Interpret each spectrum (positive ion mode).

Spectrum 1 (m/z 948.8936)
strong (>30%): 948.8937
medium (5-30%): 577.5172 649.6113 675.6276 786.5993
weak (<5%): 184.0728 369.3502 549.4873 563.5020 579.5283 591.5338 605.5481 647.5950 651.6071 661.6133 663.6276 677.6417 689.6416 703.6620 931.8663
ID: triacylglycerol; TG 57:1; C60H114O6; [M+NH4]+. Only the total of carbons and double bonds is known. Retention 693 s.
Fragment ions: 549.4873: C35H65O4+; 563.5020: C36H67O4+; 577.5172: C37H69O4+; 591.5338: C38H71O4+; 605.5481: C39H73O4+; 647.5950: C42H79O4+; 649.6113: C42H81O4+; 661.6133: C43H81O4+; 675.6276: C44H83O4+; 677.6417: C44H85O4+; 689.6416: C45H85O4+; 948.8937: C60H118NO6+ precursor

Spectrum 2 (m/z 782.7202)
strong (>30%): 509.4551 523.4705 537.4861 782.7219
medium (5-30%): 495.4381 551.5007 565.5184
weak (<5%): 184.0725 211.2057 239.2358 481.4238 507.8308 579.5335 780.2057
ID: [M+NH4]+ of TG 45:0, C48H92O6 (rule-based lipid annotation). Retention 612 s.
Fragment ions: 481.4238: C30H57O4+; 495.4381: C31H59O4+; 509.4551: C32H61O4+; 523.4705: C33H63O4+; 537.4861: C34H65O4+; 551.5007: C35H67O4+; 565.5184: C36H69O4+; 782.7219: C48H96NO6+ precursor

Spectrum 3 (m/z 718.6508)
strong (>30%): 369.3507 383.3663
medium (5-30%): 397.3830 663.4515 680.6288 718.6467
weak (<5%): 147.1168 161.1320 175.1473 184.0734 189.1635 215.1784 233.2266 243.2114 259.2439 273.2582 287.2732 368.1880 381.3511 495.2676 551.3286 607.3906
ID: CE 22:4, C49H80O2, [M+NH4]+; cholesteryl ester by its class-specific fragments. Retention 656 s.
Fragment ions: 369.3507: C27H45+; 383.3663: C28H47+; 397.3830: C29H49+; 718.6467: C49H84NO2+ precursor

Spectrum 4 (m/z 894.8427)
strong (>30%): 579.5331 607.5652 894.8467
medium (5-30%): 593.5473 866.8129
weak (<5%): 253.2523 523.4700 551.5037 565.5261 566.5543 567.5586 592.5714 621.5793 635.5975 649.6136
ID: [M+NH4]+ of TG 53:0, C56H108O6 (rule-based lipid annotation). Retention 675 s.
Fragment ions: 579.5331: C37H71O4+; 593.5473: C38H73O4+; 607.5652: C39H75O4+; 621.5793: C40H77O4+; 866.8129: C54H108NO6+ loss of C2H4; 894.8467: C56H112NO6+ precursor

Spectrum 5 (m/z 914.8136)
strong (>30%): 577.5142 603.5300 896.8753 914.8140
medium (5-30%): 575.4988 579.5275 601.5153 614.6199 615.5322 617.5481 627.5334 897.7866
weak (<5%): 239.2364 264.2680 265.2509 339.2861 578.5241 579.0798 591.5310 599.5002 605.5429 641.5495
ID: triacylglycerol; TG 55:4; C58H104O6; [M+NH4]+. Retention 639 s.
Fragment ions: 264.2680: C18H34N+; 591.5310: C38H71O4+; 601.5153: C39H69O4+; 614.6199: C42H80NO+; 615.5322: C40H71O4+; 617.5481: C40H73O4+; 627.5334: C41H71O4+; 897.7866: C58H105O6+ loss of NH3; 914.8140: C58H108NO6+ precursor

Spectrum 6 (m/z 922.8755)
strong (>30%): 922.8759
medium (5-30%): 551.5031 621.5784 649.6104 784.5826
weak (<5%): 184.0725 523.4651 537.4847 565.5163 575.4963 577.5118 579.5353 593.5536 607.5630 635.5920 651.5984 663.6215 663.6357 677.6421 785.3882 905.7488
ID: Level 3: TG 55:0 | C58H112O6 | [M+NH4]+. Retention 690 s.
Fragment ions: 537.4847: C34H65O4+; 551.5031: C35H67O4+; 565.5163: C36H69O4+; 579.5353: C37H71O4+; 607.5630: C39H75O4+; 621.5784: C40H77O4+; 649.6104: C42H81O4+; 677.6421: C44H85O4+; 922.8759: C58H116NO6+ precursor

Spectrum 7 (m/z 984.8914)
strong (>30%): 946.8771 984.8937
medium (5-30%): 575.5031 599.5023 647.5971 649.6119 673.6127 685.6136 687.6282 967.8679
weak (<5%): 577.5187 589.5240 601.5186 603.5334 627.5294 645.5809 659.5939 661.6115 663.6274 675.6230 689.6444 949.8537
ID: Composition C63H118NO6+; not identified further. Retention 678 s.
Fragment ions: 575.5031: C37H67O4+; 599.5023: C39H67O4+; 603.5334: C39H71O4+; 647.5971: C42H79O4+; 649.6119: C42H81O4+; 663.6274: C43H83O4+; 673.6127: C44H81O4+; 685.6136: C45H81O4+; 687.6282: C45H83O4+; 689.6444: C45H85O4+; 946.8771: C60H116NO6+ loss of C3H2; 967.8679: C63H115O6+ loss of NH3; 984.8937: C63H118NO6+ precursor

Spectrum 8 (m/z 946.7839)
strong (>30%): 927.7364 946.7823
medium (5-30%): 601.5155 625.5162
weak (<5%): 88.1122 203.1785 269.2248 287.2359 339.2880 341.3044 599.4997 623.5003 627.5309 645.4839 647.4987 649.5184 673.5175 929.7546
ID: triacylglycerol; TG 58:9; C61H100O6; [M+NH4]+. Sum composition; the individual chains are not resolved. Retention 614 s.
Fragment ions: 339.2880: C21H39O3+; 599.4997: C39H67O4+; 601.5155: C39H69O4+; 623.5003: C41H67O4+; 625.5162: C41H69O4+; 627.5309: C41H71O4+; 645.4839: C43H65O4+; 649.5184: C43H69O4+; 929.7546: C61H101O6+ loss of NH3; 946.7823: C61H104NO6+ precursor

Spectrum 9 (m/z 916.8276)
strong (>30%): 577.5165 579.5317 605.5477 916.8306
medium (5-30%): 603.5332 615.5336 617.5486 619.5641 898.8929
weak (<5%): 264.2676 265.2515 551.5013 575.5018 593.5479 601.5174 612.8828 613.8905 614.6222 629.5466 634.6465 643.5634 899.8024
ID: triacylglycerol; TG 55:3; C58H106O6; [M+NH4]+. Only the total of carbons and double bonds is known. Retention 652 s.
Fragment ions: 264.2676: C18H34N+; 265.2515: C18H33O+; 575.5018: C37H67O4+; 577.5165: C37H69O4+; 579.5317: C37H71O4+; 601.5174: C39H69O4+; 603.5332: C39H71O4+; 605.5477: C39H73O4+; 614.6222: C42H80NO+; 615.5336: C40H71O4+; 617.5486: C40H73O4+; 619.5641: C40H75O4+; 629.5466: C41H73O4+; 643.5634: C42H75O4+; 899.8024: C58H107O6+ loss of NH3; 916.8306: C58H110NO6+ precursor

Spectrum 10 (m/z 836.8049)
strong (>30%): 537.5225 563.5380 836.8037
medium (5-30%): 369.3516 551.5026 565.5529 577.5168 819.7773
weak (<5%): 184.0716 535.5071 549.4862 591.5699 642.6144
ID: Tentative composition C53H106NO5+. Retention 663 s.
Fragment ions: 369.3516: C27H45+; 537.5225: C35H69O3+; 551.5026: C35H67O4+; 563.5380: C37H71O3+; 565.5529: C37H73O3+; 591.5699: C39H75O3+; 819.7773: C53H103O5+ loss of NH3; 836.8037: C53H106NO5+ precursor

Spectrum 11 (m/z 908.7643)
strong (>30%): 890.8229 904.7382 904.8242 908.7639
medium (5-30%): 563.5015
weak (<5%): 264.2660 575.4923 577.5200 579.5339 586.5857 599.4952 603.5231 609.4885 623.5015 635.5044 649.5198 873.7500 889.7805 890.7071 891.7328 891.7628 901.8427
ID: triacylglycerol; TG 55:7; C58H98O6; [M+NH4]+. Retention 614 s.
Fragment ions: 563.5015: C36H67O4+; 579.5339: C37H71O4+; 908.7639: C58H102NO6+ precursor

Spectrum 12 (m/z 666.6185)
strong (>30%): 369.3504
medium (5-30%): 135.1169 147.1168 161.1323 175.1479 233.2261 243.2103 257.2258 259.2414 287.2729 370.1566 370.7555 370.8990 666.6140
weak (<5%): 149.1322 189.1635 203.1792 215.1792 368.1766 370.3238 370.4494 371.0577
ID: Lipid: CE 18:2 (C45H76O2, [M+NH4]+). Retention 643 s.
Fragment ions: 135.1169: C10H15+; 147.1168: C11H15+; 161.1323: C12H17+; 175.1479: C13H19+; 189.1635: C14H21+; 203.1792: C15H23+; 215.1792: C16H23+; 233.2261: C17H29+; 243.2103: C18H27+; 257.2258: C19H29+; 259.2414: C19H31+; 287.2729: C21H35+; 369.3504: C27H45+; 666.6140: C45H80NO2+ precursor

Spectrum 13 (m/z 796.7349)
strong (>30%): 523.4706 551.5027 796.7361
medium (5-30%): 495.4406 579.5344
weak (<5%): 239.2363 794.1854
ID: [M+NH4]+ of TG 46:0, C49H94O6 (rule-based lipid annotation). Retention 622 s.
Fragment ions: 495.4406: C31H59O4+; 523.4706: C33H63O4+; 551.5027: C35H67O4+; 579.5344: C37H71O4+; 796.7361: C49H98NO6+ precursor

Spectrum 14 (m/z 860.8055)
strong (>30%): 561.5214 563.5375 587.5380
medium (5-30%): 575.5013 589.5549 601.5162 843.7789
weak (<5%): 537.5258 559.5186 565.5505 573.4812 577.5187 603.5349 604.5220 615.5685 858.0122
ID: [M+NH4]+ of TG O-52:3, C55H102O5; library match, given at the level the spectrum supports. Retention 651 s.
Fragment ions: 561.5214: C37H69O3+; 563.5375: C37H71O3+; 587.5380: C39H71O3+

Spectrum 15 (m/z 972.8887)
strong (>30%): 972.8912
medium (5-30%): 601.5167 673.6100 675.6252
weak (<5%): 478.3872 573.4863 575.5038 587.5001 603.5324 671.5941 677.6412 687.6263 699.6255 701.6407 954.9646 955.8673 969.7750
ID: [M+NH4]+ of TG 59:3, C62H114O6 (rule-based lipid annotation). Retention 680 s.
Fragment ions: 478.3872: C29H52NO4+; 573.4863: C37H65O4+; 575.5038: C37H67O4+; 587.5001: C38H67O4+; 601.5167: C39H69O4+; 603.5324: C39H71O4+; 671.5941: C44H79O4+; 673.6100: C44H81O4+; 675.6252: C44H83O4+; 677.6412: C44H85O4+; 699.6255: C46H83O4+; 701.6407: C46H85O4+; 955.8673: C62H115O6+ loss of NH3; 972.8912: C62H118NO6+ precursor

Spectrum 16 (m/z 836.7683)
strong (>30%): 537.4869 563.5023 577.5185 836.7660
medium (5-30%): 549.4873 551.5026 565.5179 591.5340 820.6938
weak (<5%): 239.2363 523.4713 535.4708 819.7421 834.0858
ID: triacylglycerol; TG 49:1; C52H98O6; [M+NH4]+. Retention 630 s.
Fragment ions: 537.4869: C34H65O4+; 549.4873: C35H65O4+; 551.5026: C35H67O4+; 563.5023: C36H67O4+; 565.5179: C36H69O4+; 577.5185: C37H69O4+; 591.5340: C38H71O4+; 836.7660: C52H102NO6+ precursor

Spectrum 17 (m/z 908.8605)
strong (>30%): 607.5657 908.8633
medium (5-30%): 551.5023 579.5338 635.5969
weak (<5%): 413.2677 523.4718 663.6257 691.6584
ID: [M+NH4]+ of TG 54:0, C57H110O6 (rule-based lipid annotation). Retention 682 s.
Fragment ions: 523.4718: C33H63O4+; 551.5023: C35H67O4+; 579.5338: C37H71O4+; 607.5657: C39H75O4+; 635.5969: C41H79O4+; 663.6257: C43H83O4+; 908.8633: C57H114NO6+ precursor

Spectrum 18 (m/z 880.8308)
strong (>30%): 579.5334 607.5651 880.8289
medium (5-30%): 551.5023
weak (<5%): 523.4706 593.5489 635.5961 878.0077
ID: Lipid: TG 52:0 (C55H106O6, [M+NH4]+). Retention 668 s.
Fragment ions: 551.5023: C35H67O4+; 579.5334: C37H71O4+; 607.5651: C39H75O4+; 880.8289: C55H110NO6+ precursor

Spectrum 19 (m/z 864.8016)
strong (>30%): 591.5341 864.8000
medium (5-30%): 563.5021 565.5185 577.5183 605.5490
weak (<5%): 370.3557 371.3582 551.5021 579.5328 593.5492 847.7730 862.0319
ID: triacylglycerol; TG 51:1; C54H102O6; [M+NH4]+. Retention 647 s.
Fragment ions: 551.5021: C35H67O4+; 563.5021: C36H67O4+; 565.5185: C36H69O4+; 577.5183: C37H69O4+; 579.5328: C37H71O4+; 591.5341: C38H71O4+; 605.5490: C39H73O4+; 864.8000: C54H106NO6+ precursor

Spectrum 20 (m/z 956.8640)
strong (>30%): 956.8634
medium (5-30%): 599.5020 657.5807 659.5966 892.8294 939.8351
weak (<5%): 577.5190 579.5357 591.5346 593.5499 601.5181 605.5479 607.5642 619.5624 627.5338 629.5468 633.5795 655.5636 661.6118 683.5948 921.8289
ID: Composition C61H114NO6+; not identified further. Likely class: Glycerolipids. Retention 660 s.
Fragment ions: 591.5346: C38H71O4+; 593.5499: C38H73O4+; 599.5020: C39H67O4+; 601.5181: C39H69O4+; 605.5479: C39H73O4+; 619.5624: C40H75O4+; 633.5795: C41H77O4+; 655.5636: C43H75O4+; 657.5807: C43H77O4+; 659.5966: C43H79O4+; 661.6118: C43H81O4+; 892.8294: C56H110NO6+ loss of C5H4; 939.8351: C61H111O6+ loss of NH3; 956.8634: C61H114NO6+ precursor

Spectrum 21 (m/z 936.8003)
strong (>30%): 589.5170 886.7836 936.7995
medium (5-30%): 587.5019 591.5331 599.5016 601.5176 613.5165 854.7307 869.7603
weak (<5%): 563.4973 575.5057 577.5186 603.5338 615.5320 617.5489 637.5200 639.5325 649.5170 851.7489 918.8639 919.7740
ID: Composition C60H106NO6+; not identified further. Retention 624 s.
Fragment ions: 587.5019: C38H67O4+; 589.5170: C38H69O4+; 591.5331: C38H71O4+; 599.5016: C39H67O4+; 601.5176: C39H69O4+; 603.5338: C39H71O4+; 613.5165: C40H69O4+; 615.5320: C40H71O4+; 637.5200: C42H69O4+; 639.5325: C42H71O4+; 649.5170: C43H69O4+; 854.7307: C55H98O6+•; 869.7603: C56H101O6+ loss of C4H5N; 886.7836: C56H104NO6+ loss of C4H2; 919.7740: C60H103O6+ loss of NH3; 936.7995: C60H106NO6+ precursor

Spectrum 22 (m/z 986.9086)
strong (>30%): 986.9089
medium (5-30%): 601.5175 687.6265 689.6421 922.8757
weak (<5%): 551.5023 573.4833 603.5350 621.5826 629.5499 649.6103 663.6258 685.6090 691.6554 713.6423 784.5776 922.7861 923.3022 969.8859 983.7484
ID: Composition C63H120NO6+; not identified further. Likely class: Glycerolipids. Retention 690 s.
Fragment ions: 551.5023: C35H67O4+; 601.5175: C39H69O4+; 603.5350: C39H71O4+; 621.5826: C40H77O4+; 649.6103: C42H81O4+; 663.6258: C43H83O4+; 685.6090: C45H81O4+; 687.6265: C45H83O4+; 689.6421: C45H85O4+; 713.6423: C47H85O4+; 922.8757: C58H116NO6+ loss of C5H4; 969.8859: C63H117O6+ loss of NH3; 986.9089: C63H120NO6+ precursor

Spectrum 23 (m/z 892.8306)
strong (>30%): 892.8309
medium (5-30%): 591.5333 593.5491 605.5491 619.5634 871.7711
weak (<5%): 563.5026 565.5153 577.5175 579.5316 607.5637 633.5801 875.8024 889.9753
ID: Lipid: TG 53:1 (C56H106O6, [M+NH4]+). Sum composition; the individual chains are not resolved. Retention 660 s.
Fragment ions: 577.5175: C37H69O4+; 579.5316: C37H71O4+; 591.5333: C38H71O4+; 593.5491: C38H73O4+; 605.5491: C39H73O4+; 607.5637: C39H75O4+; 619.5634: C40H75O4+; 892.8309: C56H110NO6+ precursor

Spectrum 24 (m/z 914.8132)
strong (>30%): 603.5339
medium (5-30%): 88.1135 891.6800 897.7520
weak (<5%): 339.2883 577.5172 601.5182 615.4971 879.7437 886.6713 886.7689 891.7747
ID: Ion C58H108NO6+, likely [M+NH4]+ of C58H104O6; structure open. Retention 603 s.
Fragment ions: 601.5182: C39H69O4+; 603.5339: C39H71O4+; 615.4971: C39H67O5+

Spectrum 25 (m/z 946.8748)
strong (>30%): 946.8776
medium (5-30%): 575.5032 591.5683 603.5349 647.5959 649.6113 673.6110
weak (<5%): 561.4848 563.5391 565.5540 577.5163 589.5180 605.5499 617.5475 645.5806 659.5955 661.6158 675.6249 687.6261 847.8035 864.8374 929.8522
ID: Composition C60H116NO6+; not identified further. Likely class: Glycerolipids. Retention 677 s.
Fragment ions: 561.4848: C36H65O4+; 563.5391: C37H71O3+; 565.5540: C37H73O3+; 575.5032: C37H67O4+; 577.5163: C37H69O4+; 589.5180: C38H69O4+; 591.5683: C39H75O3+; 603.5349: C39H71O4+; 605.5499: C39H73O4+; 617.5475: C40H73O4+; 645.5806: C42H77O4+; 647.5959: C42H79O4+; 649.6113: C42H81O4+; 659.5955: C43H79O4+; 661.6158: C43H81O4+; 673.6110: C44H81O4+; 675.6249: C44H83O4+; 687.6261: C45H83O4+; 864.8374: C55H110NO5+ loss of C5H6O; 929.8522: C60H113O6+ loss of NH3; 946.8776: C60H116NO6+ precursor

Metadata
Sample metadata: run type: pooled QC
Data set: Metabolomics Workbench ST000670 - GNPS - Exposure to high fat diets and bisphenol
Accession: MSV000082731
